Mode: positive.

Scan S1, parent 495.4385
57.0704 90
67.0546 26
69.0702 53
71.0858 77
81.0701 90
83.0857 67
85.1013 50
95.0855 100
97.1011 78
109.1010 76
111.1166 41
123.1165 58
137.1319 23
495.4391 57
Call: The ion is C31H59O4+. Class: Glycerolipids. It comes off at 23.4 min.
Assigned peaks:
  57.0704 C4H9+
  67.0546 C5H7+
  69.0702 C5H9+
  71.0858 C5H11+
  81.0701 C6H9+
  83.0857 C6H11+
  85.1013 C6H13+
  95.0855 C7H11+
  97.1011 C7H13+
  109.1010 C8H13+
  111.1166 C8H15+
  123.1165 C9H15+
  137.1319 C10H17+
  495.4391 C31H59O4+ (precursor)

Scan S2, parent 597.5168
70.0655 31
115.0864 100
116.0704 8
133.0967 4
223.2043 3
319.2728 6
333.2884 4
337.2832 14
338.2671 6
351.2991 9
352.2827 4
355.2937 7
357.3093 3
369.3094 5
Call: The ion is C35H69N2O5+. Class: Carboxylic acids and derivatives. It comes off at 23.4 min.
Assigned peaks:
  70.0655 C4H8N+
  115.0864 C5H11N2O+
  116.0704 C5H10NO2+
  319.2728 C20H35N2O+
  337.2832 C20H37N2O2+
  338.2671 C20H36NO3+
  351.2991 C21H39N2O2+
  352.2827 C21H38NO3+
  355.2937 C20H39N2O3+
  369.3094 C21H41N2O3+

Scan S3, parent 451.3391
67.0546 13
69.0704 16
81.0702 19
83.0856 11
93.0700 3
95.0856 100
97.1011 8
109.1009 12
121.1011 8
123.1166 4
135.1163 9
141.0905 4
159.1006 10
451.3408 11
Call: The ion is C27H47O5+. It comes off at 23.4 min.
Assigned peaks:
  67.0546 C5H7+
  69.0704 C5H9+
  81.0702 C6H9+
  83.0856 C6H11+
  95.0856 C7H11+
  97.1011 C7H13+
  109.1009 C8H13+
  121.1011 C9H13+
  123.1166 C9H15+
  135.1163 C10H15+
  159.1006 C8H15O3+
  451.3408 C27H47O5+ (precursor)

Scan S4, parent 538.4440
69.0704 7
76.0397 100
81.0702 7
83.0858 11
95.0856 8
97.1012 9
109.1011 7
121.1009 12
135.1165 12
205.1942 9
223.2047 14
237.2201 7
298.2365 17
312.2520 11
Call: The ion is C32H60NO5+. Class: Carboxylic acids and derivatives. It comes off at 23.4 min.
Assigned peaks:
  69.0704 C5H9+
  76.0397 C2H6NO2+
  81.0702 C6H9+
  83.0858 C6H11+
  95.0856 C7H11+
  97.1012 C7H13+
  109.1011 C8H13+
  121.1009 C9H13+
  135.1165 C10H15+
  205.1942 C15H25+
  223.2047 C15H27O+
  237.2201 C16H29O+
  298.2365 C17H32NO3+
  312.2520 C18H34NO3+

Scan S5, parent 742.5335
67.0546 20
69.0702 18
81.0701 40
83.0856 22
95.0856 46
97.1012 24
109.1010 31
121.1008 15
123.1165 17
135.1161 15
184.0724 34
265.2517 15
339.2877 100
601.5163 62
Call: The ion is C41H77NO8P+. Class: Glycerophospholipids. It comes off at 23.4 min.
Assigned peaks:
  67.0546 C5H7+
  69.0702 C5H9+
  81.0701 C6H9+
  83.0856 C6H11+
  95.0856 C7H11+
  97.1012 C7H13+
  109.1010 C8H13+
  121.1008 C9H13+
  123.1165 C9H15+
  135.1161 C10H15+
  184.0724 C5H15NO4P+
  265.2517 C18H33O+
  339.2877 C21H39O3+
  601.5163 C39H69O4+ (loss of C2H8NO4P)

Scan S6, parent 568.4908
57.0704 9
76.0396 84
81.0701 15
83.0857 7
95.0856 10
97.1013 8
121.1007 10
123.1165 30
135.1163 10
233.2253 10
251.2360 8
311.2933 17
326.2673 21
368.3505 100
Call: The ion is C34H66NO5+. Class: Carboxylic acids and derivatives. It comes off at 23.4 min.
Assigned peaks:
  57.0704 C4H9+
  76.0396 C2H6NO2+
  81.0701 C6H9+
  83.0857 C6H11+
  95.0856 C7H11+
  97.1013 C7H13+
  121.1007 C9H13+
  123.1165 C9H15+
  135.1163 C10H15+
  233.2253 C17H29+
  251.2360 C17H31O+
  311.2933 C20H39O2+
  326.2673 C19H36NO3+
  368.3505 C23H46NO2+

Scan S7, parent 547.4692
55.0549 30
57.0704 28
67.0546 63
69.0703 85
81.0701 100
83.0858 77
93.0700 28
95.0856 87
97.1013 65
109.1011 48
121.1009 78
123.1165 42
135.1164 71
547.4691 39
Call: C35H63O4+; most likely C35H64O5 as [M+H-H2O]+. No structure assigned. Class: Glycerolipids. It comes off at 23.4 min.
Assigned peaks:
  55.0549 C4H7+
  57.0704 C4H9+
  67.0546 C5H7+
  69.0703 C5H9+
  81.0701 C6H9+
  83.0858 C6H11+
  93.0700 C7H9+
  95.0856 C7H11+
  97.1013 C7H13+
  109.1011 C8H13+
  121.1009 C9H13+
  123.1165 C9H15+
  135.1164 C10H15+
  547.4691 C35H63O4+ (precursor)

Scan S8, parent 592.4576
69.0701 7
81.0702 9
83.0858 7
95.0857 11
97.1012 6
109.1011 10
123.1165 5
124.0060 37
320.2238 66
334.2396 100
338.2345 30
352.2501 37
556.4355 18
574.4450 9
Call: C32H66NO6S+; most likely C32H65NO6S as [M+H]+. No structure assigned. Class: Fatty Acyls. It comes off at 23.4 min.
Assigned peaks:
  69.0701 C5H9+
  81.0702 C6H9+
  83.0858 C6H11+
  95.0857 C7H11+
  97.1012 C7H13+
  109.1011 C8H13+
  123.1165 C9H15+
  124.0060 C2H6NO3S+
  320.2238 C16H34NO3S+
  334.2396 C17H36NO3S+
  338.2345 C16H36NO4S+
  352.2501 C17H38NO4S+
Structure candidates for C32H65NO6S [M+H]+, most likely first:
  CC(C)CCCCCCCCCCCC(O)C(CS(=O)(=O)O)NC(=O)C(O)CCCCCCCCCCC(C)C, p=0.23
  CCCCCCCCCCCCCCC(O)C(CS(=O)(=O)O)NC(=O)C(O)CCCCCCCCCCCCC, p=0.03
  something else, p=0.74

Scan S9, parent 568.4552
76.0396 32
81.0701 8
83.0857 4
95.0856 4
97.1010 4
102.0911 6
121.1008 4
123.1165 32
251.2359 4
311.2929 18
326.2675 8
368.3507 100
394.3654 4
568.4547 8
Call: C33H62NO6+; most likely C33H61NO6 as [M+H]+. No structure assigned. Class: Fatty Acyls. It comes off at 23.4 min.
Assigned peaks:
  76.0396 C2H6NO2+
  81.0701 C6H9+
  95.0856 C7H11+
  102.0911 C5H12NO+
  123.1165 C9H15+
  311.2929 C20H39O2+
  326.2675 C19H36NO3+
  368.3507 C23H46NO2+
  568.4547 C33H62NO6+ (precursor)
Structure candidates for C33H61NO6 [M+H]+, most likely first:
  CCCCCCCCCCCCCCCCCC(=O)OCCN1C(C)(C)CC(OC(=O)CCC(=O)O)CC1(C)C (in silico), p=0.22
  something else, p=0.78

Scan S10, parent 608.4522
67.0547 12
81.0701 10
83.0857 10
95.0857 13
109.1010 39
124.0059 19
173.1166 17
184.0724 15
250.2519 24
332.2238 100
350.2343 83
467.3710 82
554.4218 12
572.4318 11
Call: C32H66NO7S+; most likely C32H65NO7S as [M+H]+. No structure assigned. It comes off at 23.4 min.
Assigned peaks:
  67.0547 C5H7+
  81.0701 C6H9+
  83.0857 C6H11+
  95.0857 C7H11+
  109.1010 C8H13+
  124.0059 C2H6NO3S+
  173.1166 C9H17O3+
  184.0724 C9H12O4+•
  250.2519 C17H32N+
  332.2238 C17H34NO3S+
  350.2343 C17H36NO4S+
  554.4218 C32H60NO4S+ (loss of 3 H2O)
  572.4318 C32H62NO5S+ (loss of 2 H2O)
Structure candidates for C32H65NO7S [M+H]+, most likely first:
  RIF-1, CC(C)CCCCCCCCCCC(O)C(=O)NC(CS(=O)(=O)O)C(O)CC(O)CCCCCCCCCC(C)C, p=0.21
  something else, p=0.79

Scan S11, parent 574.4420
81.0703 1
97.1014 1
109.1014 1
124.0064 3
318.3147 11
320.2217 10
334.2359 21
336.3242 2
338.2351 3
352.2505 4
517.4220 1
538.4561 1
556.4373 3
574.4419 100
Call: C33H61NNaO5+; most likely C33H61NO5 as [M+Na]+. No structure assigned. Class: Carboxylic acids and derivatives. Another ion of the same compound would help confirm this. It comes off at 23.5 min.
Assigned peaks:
  109.1014 C8H13+
  318.3147 C22H40N+
  320.2217 C19H30NO3+
  517.4220 C31H58NaO4+ (loss of C2H3NO)
  574.4419 C33H61NNaO5+ (precursor)

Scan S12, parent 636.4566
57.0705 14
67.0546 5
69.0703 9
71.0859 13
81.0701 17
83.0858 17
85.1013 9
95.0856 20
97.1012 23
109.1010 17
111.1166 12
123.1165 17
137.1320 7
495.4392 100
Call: Lipid: PE 28:0 (C33H66NO8P, [M+H]+). It comes off at 23.5 min.
Assigned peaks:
  57.0705 C4H9+
  67.0546 C5H7+
  69.0703 C5H9+
  71.0859 C5H11+
  81.0701 C6H9+
  83.0858 C6H11+
  85.1013 C6H13+
  95.0856 C7H11+
  97.1012 C7H13+
  109.1010 C8H13+
  111.1166 C8H15+
  123.1165 C9H15+
  137.1320 C10H17+
  495.4392 C31H59O4+ (loss of C2H8NO4P)

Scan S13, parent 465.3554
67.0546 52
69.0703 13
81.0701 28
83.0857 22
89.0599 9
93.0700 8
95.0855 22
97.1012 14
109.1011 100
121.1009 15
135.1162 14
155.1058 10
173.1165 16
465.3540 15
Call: Best ion formula, uncertain: C28H49O5+. Possibly formed in the source. It comes off at 23.5 min.
Assigned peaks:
  67.0546 C5H7+
  69.0703 C5H9+
  81.0701 C6H9+
  83.0857 C6H11+
  93.0700 C7H9+
  95.0855 C7H11+
  97.1012 C7H13+
  109.1011 C8H13+
  121.1009 C9H13+
  135.1162 C10H15+
  155.1058 C9H15O2+
  173.1165 C9H17O3+
  465.3540 C28H49O5+ (precursor)

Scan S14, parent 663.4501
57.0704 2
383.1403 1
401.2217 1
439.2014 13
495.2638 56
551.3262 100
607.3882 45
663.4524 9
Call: Putatively Tris(2,4-di-tert-butylphenyl)phosphate (C42H63O4P, [M+H]+): C(C)(C)(C)c1cc(C(C)(C)C)ccc1OP(=O)(Oc1ccc(C(C)(C)C)cc1C(C)(C)C)Oc1ccc(C(C)(C)C)cc1C(C)(C)C. Class: Organic acids and derivatives > Organic phosphoric acids and derivatives. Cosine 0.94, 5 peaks. It comes off at 23.5 min.
Assigned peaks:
  383.1403 C22H24O4P+
  439.2014 C26H32O4P+
  495.2638 C30H40O4P+ (loss of C12H24)
  551.3262 C34H48O4P+ (loss of C8H16)
  607.3882 C38H56O4P+ (loss of C4H8)
  663.4524 C42H64O4P+ (precursor)

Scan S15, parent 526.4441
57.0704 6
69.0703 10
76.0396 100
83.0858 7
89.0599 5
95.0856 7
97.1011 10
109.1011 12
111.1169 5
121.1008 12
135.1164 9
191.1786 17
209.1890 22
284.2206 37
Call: The ion is C31H60NO5+. Class: Carboxylic acids and derivatives. It comes off at 23.5 min.
Assigned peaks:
  57.0704 C4H9+
  69.0703 C5H9+
  76.0396 C2H6NO2+
  83.0858 C6H11+
  95.0856 C7H11+
  97.1011 C7H13+
  109.1011 C8H13+
  111.1169 C8H15+
  121.1008 C9H13+
  135.1164 C10H15+
  191.1786 C14H23+
  209.1890 C14H25O+
  284.2206 C16H30NO3+

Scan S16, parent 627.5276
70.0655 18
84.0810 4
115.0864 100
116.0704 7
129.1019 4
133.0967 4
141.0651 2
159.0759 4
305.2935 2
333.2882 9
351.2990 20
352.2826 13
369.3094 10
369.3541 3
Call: C36H71N2O6+; most likely C36H70N2O6 as [M+H]+. No structure assigned. Class: Carboxylic acids and derivatives. It comes off at 23.5 min.
Assigned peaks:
  70.0655 C4H8N+
  84.0810 C5H10N+
  115.0864 C5H11N2O+
  116.0704 C5H10NO2+
  133.0967 C5H13N2O2+
  333.2882 C21H37N2O+
  351.2990 C21H39N2O2+
  352.2826 C21H38NO3+
  369.3094 C21H41N2O3+

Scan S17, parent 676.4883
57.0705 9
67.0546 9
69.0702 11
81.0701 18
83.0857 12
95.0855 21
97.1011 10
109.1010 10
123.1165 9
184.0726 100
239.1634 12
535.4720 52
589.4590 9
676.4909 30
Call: The ion is C36H71NO8P+. Class: Glycerophospholipids. It comes off at 23.5 min.
Assigned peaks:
  57.0705 C4H9+
  67.0546 C5H7+
  69.0702 C5H9+
  81.0701 C6H9+
  83.0857 C6H11+
  95.0855 C7H11+
  97.1011 C7H13+
  109.1010 C8H13+
  123.1165 C9H15+
  184.0726 C5H15NO4P+
  239.1634 C14H23O3+
  535.4720 C34H63O4+ (loss of C2H8NO4P)
  589.4590 C33H66O6P+ (loss of C3H5NO2)
  676.4909 C36H71NO8P+ (precursor)

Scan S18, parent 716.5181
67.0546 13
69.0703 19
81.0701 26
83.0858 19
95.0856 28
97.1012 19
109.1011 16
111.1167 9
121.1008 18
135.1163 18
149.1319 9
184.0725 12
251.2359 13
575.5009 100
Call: The ion is C39H75NO8P+. Class: Glycerophospholipids. It comes off at 23.5 min.
Assigned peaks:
  67.0546 C5H7+
  69.0703 C5H9+
  81.0701 C6H9+
  83.0858 C6H11+
  95.0856 C7H11+
  97.1012 C7H13+
  109.1011 C8H13+
  111.1167 C8H15+
  121.1008 C9H13+
  135.1163 C10H15+
  149.1319 C11H17+
  184.0725 C5H15NO4P+
  251.2359 C17H31O+
  575.5009 C37H67O4+ (loss of C2H8NO4P)

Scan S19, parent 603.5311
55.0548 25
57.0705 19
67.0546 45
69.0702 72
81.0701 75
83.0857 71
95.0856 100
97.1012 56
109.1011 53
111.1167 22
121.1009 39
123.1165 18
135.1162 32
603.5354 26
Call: The ion is C39H71O4+. Class: Glycerolipids. It comes off at 23.5 min.
Assigned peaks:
  55.0548 C4H7+
  57.0705 C4H9+
  67.0546 C5H7+
  69.0702 C5H9+
  81.0701 C6H9+
  83.0857 C6H11+
  95.0856 C7H11+
  97.1012 C7H13+
  109.1011 C8H13+
  111.1167 C8H15+
  121.1009 C9H13+
  123.1165 C9H15+
  135.1162 C10H15+
  603.5354 C39H71O4+ (precursor)

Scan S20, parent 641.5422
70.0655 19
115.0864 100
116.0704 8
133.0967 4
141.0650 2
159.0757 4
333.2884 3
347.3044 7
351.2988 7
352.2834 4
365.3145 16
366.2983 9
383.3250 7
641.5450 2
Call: C37H73N2O6+; most likely C37H72N2O6 as [M+H]+. No structure assigned. Class: Carboxylic acids and derivatives. It comes off at 23.5 min.
Assigned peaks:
  70.0655 C4H8N+
  115.0864 C5H11N2O+
  116.0704 C5H10NO2+
  159.0757 C6H11N2O3+
  347.3044 C22H39N2O+
  351.2988 C21H39N2O2+
  365.3145 C22H41N2O2+
  366.2983 C22H40NO3+
  383.3250 C22H43N2O3+
  641.5450 C37H73N2O6+ (precursor)
Structure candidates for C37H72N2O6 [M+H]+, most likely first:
  CC(C)CCCCCCCCCCCC(CC(=O)NC(CCCN)C(=O)O)OC(=O)CC(O)CCCCCCCCCC(C)C (in silico), p=0.12
  CC(C)CCCCCCCCCCCC(O)CC(=O)NC(CCCN)C(=O)OC(CCCCCCCCCC(C)C)CC(=O)O (in silico), p=0.04
  something else, p=0.84

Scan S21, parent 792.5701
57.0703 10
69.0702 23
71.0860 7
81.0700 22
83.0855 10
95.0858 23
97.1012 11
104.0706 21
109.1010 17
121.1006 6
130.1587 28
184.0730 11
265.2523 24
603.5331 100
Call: The ion is C42H83NO10P+. Class: Glycerophospholipids. It comes off at 23.6 min.
Assigned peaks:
  57.0703 C4H9+
  69.0702 C5H9+
  71.0860 C5H11+
  81.0700 C6H9+
  83.0855 C6H11+
  95.0858 C7H11+
  97.1012 C7H13+
  109.1010 C8H13+
  121.1006 C9H13+
  184.0730 C5H15NO4P+
  265.2523 C18H33O+
  603.5331 C39H71O4+ (loss of C3H12NO6P)

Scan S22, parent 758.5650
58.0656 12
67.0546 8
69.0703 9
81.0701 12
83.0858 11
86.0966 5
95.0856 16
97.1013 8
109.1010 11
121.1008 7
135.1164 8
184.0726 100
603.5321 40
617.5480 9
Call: The ion is C42H81NO8P+. Class: Glycerophospholipids. It comes off at 23.6 min.
Assigned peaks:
  58.0656 C3H8N+
  67.0546 C5H7+
  69.0703 C5H9+
  81.0701 C6H9+
  83.0858 C6H11+
  86.0966 C5H12N+
  95.0856 C7H11+
  97.1013 C7H13+
  109.1010 C8H13+
  121.1008 C9H13+
  135.1164 C10H15+
  184.0726 C5H15NO4P+
  603.5321 C39H71O4+ (loss of C3H10NO4P)
  617.5480 C40H73O4+ (loss of C2H8NO4P)

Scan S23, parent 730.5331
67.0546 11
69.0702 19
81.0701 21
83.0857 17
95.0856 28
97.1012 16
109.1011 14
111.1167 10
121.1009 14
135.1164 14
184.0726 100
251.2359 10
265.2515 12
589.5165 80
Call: The ion is C40H77NO8P+. Class: Glycerophospholipids. It comes off at 23.6 min.
Assigned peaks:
  67.0546 C5H7+
  69.0702 C5H9+
  81.0701 C6H9+
  83.0857 C6H11+
  95.0856 C7H11+
  97.1012 C7H13+
  109.1011 C8H13+
  111.1167 C8H15+
  121.1009 C9H13+
  135.1164 C10H15+
  184.0726 C5H15NO4P+
  251.2359 C17H31O+
  265.2515 C18H33O+
  589.5165 C38H69O4+ (loss of C2H8NO4P)

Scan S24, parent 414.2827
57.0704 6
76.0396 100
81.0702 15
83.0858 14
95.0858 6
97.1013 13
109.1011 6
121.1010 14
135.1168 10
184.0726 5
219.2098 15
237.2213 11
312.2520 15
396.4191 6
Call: C22H40NO6+; most likely C22H39NO6 as [M+H]+. No structure assigned. Class: Carboxylic acids and derivatives. It comes off at 23.6 min.
Assigned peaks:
  57.0704 C4H9+
  76.0396 C2H6NO2+
  81.0702 C6H9+
  83.0858 C6H11+
  95.0858 C7H11+
  97.1013 C7H13+
  109.1011 C8H13+
  121.1010 C9H13+
  135.1168 C10H15+
  219.2098 C16H27+ (loss of C6H13NO6)
  237.2213 C16H29O+ (loss of C6H11NO5)
  312.2520 C18H34NO3+ (loss of C4H6O3)

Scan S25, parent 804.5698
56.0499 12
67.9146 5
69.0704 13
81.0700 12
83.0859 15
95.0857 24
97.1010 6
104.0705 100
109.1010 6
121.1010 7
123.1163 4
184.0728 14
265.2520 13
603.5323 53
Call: C43H83NO10P+; most likely C43H82NO10P as [M+H]+. No structure assigned. Class: Glycerophospholipids. It comes off at 23.6 min.
Assigned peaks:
  56.0499 C3H6N+
  69.0704 C5H9+
  81.0700 C6H9+
  83.0859 C6H11+
  95.0857 C7H11+
  97.1010 C7H13+
  104.0705 C4H10NO2+
  109.1010 C8H13+
  121.1010 C9H13+
  123.1163 C9H15+
  184.0728 C5H15NO4P+
  265.2520 C18H33O+
  603.5323 C39H71O4+
Structure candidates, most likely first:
  CCCCCCCCC=CCCCCCCCC(=O)OCC(COP(=O)(O)OCC(N)(CO)CO)OC(=O)CCCCCCCC=CCCCCCCCC as [M+H]+, p=0.30
  CCCCCCCCC=CCCCCCCCC(=O)OCC(COP(=O)(O)OCC(C)C(=O)O)OC(=O)CCCCCCCC=CCCCCCCCC as [M+NH4]+, p=0.05
  something else, p=0.65

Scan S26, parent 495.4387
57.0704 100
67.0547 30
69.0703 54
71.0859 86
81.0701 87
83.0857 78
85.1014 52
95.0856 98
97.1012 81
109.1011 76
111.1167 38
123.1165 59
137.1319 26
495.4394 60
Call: C31H59O4+; most likely C31H60O5 as [M+H-H2O]+. No structure assigned. Class: Glycerolipids. It comes off at 23.6 min.
Assigned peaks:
  57.0704 C4H9+
  67.0547 C5H7+
  69.0703 C5H9+
  71.0859 C5H11+
  81.0701 C6H9+
  83.0857 C6H11+
  85.1014 C6H13+
  95.0856 C7H11+
  97.1012 C7H13+
  109.1011 C8H13+
  111.1167 C8H15+
  123.1165 C9H15+
  137.1319 C10H17+
  495.4394 C31H59O4+ (precursor)

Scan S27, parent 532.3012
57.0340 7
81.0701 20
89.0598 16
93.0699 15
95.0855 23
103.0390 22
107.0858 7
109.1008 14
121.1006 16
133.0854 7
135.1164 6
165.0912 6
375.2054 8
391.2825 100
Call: The ion is C26H47NO8P+. Class: Glycerophospholipids. It comes off at 23.6 min.
Assigned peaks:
  57.0340 C3H5O+
  81.0701 C6H9+
  89.0598 C4H9O2+
  93.0699 C7H9+
  95.0855 C7H11+
  103.0390 C4H7O3+
  107.0858 C8H11+
  109.1008 C8H13+
  121.1006 C9H13+
  133.0854 C6H13O3+
  135.1164 C10H15+
  165.0912 C10H13O2+
  391.2825 C24H39O4+ (loss of C2H8NO4P)

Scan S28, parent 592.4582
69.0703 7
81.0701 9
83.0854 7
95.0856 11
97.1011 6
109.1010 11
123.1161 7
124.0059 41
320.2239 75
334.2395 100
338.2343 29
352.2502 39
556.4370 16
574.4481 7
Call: C32H66NO6S+; most likely C32H65NO6S as [M+H]+. No structure assigned. Class: Fatty Acyls. It comes off at 23.6 min.
Assigned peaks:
  69.0703 C5H9+
  81.0701 C6H9+
  83.0854 C6H11+
  95.0856 C7H11+
  97.1011 C7H13+
  109.1010 C8H13+
  123.1161 C9H15+
  124.0059 C2H6NO3S+
  320.2239 C16H34NO3S+
  334.2395 C17H36NO3S+
  338.2343 C16H36NO4S+
  352.2502 C17H38NO4S+
  556.4370 C32H62NO4S+ (loss of 2 H2O)
  574.4481 C32H64NO5S+ (loss of H2O)
Structure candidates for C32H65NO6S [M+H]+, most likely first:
  CC(C)CCCCCCCCCCCC(O)C(CS(=O)(=O)O)NC(=O)C(O)CCCCCCCCCCC(C)C, p=0.23
  CCCCCCCCCCCCCCC(O)C(CS(=O)(=O)O)NC(=O)C(O)CCCCCCCCCCCCC, p=0.03
  something else, p=0.74

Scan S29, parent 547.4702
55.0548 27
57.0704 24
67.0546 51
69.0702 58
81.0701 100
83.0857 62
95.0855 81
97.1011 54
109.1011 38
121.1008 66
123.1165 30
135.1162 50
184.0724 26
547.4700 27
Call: C35H63O4+; most likely C35H64O5 as [M+H-H2O]+. No structure assigned. Class: Glycerolipids. It comes off at 23.6 min.
Assigned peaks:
  55.0548 C4H7+
  57.0704 C4H9+
  67.0546 C5H7+
  69.0702 C5H9+
  81.0701 C6H9+
  83.0857 C6H11+
  95.0855 C7H11+
  97.1011 C7H13+
  109.1011 C8H13+
  121.1008 C9H13+
  123.1165 C9H15+
  135.1162 C10H15+
  184.0724 C9H12O4+•
  547.4700 C35H63O4+ (precursor)

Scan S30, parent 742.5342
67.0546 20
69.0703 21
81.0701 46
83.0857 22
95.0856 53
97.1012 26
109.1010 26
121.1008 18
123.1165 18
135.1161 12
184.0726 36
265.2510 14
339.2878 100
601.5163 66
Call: The ion is C41H77NO8P+. Class: Glycerophospholipids. It comes off at 23.6 min.
Assigned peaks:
  67.0546 C5H7+
  69.0703 C5H9+
  81.0701 C6H9+
  83.0857 C6H11+
  95.0856 C7H11+
  97.1012 C7H13+
  109.1010 C8H13+
  121.1008 C9H13+
  123.1165 C9H15+
  135.1161 C10H15+
  184.0726 C5H15NO4P+
  339.2878 C21H39O3+
  601.5163 C39H69O4+ (loss of C2H8NO4P)

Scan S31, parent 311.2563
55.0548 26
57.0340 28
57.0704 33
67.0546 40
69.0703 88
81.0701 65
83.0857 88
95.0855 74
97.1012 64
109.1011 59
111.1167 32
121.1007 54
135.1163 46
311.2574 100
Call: The ion is C19H35O3+. Class: Glycerolipids. It comes off at 23.6 min.
Assigned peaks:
  55.0548 C4H7+
  57.0340 C3H5O+
  57.0704 C4H9+
  67.0546 C5H7+
  69.0703 C5H9+
  81.0701 C6H9+
  83.0857 C6H11+
  95.0855 C7H11+
  97.1012 C7H13+
  109.1011 C8H13+
  111.1167 C8H15+
  121.1007 C9H13+ (loss of C10H22O3)
  135.1163 C10H15+ (loss of C9H20O3)
  311.2574 C19H35O3+ (precursor)

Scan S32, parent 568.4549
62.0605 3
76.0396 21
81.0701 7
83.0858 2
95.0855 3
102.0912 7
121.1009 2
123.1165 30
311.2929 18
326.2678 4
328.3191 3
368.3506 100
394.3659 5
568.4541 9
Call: C33H62NO6+; most likely C33H61NO6 as [M+H]+. No structure assigned. Class: Fatty Acyls. It comes off at 23.6 min.
Assigned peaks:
  76.0396 C2H6NO2+
  81.0701 C6H9+
  102.0912 C5H12NO+
  123.1165 C9H15+
  311.2929 C20H39O2+
  368.3506 C23H46NO2+
  394.3659 C25H48NO2+ (loss of C8H14O4)
  568.4541 C33H62NO6+ (precursor)
Structure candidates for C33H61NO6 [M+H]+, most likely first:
  CCCCCCCCCCCCCCCCCC(=O)OCCN1C(C)(C)CC(OC(=O)CCC(=O)O)CC1(C)C (in silico), p=0.22
  something else, p=0.78

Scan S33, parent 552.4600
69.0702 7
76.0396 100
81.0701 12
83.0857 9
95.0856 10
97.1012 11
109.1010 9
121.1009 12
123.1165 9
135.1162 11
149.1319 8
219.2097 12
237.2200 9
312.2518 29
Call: The ion is C33H62NO5+. Class: Carboxylic acids and derivatives. It comes off at 23.6 min.
Assigned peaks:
  69.0702 C5H9+
  76.0396 C2H6NO2+
  81.0701 C6H9+
  83.0857 C6H11+
  95.0856 C7H11+
  97.1012 C7H13+
  109.1010 C8H13+
  121.1009 C9H13+
  123.1165 C9H15+
  135.1162 C10H15+
  149.1319 C11H17+
  219.2097 C16H27+
  237.2200 C16H29O+
  312.2518 C18H34NO3+

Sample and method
Organism or sample type: Maribacter dokdonensis
MS platform: Q Exactive Plus
Preparation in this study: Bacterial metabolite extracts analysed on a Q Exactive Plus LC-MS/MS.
Setting: Wadden Sea isolate
Material: bacterial metabolite extract
Study: microbeMASST submission MPI Bremen
